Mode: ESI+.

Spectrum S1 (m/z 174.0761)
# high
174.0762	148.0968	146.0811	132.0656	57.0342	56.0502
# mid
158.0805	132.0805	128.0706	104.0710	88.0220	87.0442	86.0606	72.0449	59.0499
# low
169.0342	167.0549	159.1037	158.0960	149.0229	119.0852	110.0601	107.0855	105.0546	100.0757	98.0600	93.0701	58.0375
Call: The ion is C7H12NO4+. (p = 0.98). Observed at 0.1 min.

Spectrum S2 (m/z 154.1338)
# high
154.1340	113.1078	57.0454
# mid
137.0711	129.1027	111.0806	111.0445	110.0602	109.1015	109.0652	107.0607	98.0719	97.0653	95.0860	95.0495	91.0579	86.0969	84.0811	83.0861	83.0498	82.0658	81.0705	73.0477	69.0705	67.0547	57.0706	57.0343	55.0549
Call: Main product ions: 113.1078 C6H13N2+, 57.0454 C2H5N2+. The ion is C8H16N3+. (p = 0.97). Observed at 0.1 min.

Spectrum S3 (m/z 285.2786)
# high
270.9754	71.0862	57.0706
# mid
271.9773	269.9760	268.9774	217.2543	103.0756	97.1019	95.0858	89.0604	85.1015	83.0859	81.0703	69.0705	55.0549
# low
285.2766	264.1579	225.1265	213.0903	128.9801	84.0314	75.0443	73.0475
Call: Peaks explained: 71.0862 C5H11+, 57.0706 C4H9+. Ion C18H37O2+, likely [M+H]+ of C18H36O2; structure open. (p = 0.97). Observed at 0.1 min.

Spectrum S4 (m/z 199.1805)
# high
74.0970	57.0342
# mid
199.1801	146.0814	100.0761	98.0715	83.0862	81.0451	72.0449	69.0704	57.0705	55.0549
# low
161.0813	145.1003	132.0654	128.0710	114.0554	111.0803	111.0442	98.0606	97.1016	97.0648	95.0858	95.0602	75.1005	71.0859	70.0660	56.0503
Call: Fragments: 100.0761 C5H10NO+, 83.0862 C6H11+, 81.0451 C4H5N2+, 74.0970 C4H12N+, 69.0704 C5H9+, 57.0342 C3H5O+. Ion C11H23N2O+, likely [M+H]+ of C11H22N2O; structure open. Likely class: Organic carbonic acids and derivatives. (p = 0.93). Observed at 0.2 min.
Structure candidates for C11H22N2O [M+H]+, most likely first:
  3-cyclohexyl-1,1-diethylurea, CCN(CC)C(=O)NC1CCCCC1, p=0.19
  none of these, p=0.81

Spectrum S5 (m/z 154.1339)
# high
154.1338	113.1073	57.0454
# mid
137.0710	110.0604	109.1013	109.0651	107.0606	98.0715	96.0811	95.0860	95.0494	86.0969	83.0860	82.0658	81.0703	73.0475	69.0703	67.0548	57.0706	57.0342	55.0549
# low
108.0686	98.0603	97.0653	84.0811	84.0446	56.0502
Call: Fragment formulas: 113.1073 C6H13N2+, 57.0454 C2H5N2+. The ion is C8H16N3+. (p = 0.90). Observed at 0.2 min.

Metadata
Source given for the study: environmental samples
Instrument: Q Exactive HF
Preparation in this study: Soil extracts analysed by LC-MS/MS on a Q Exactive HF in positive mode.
Method: positive mode LC-MS/MS, Q Exactive HF
Material: forest soil
Setting: forest
Title: Tuebingen Forest Soil Meta-Metabolome
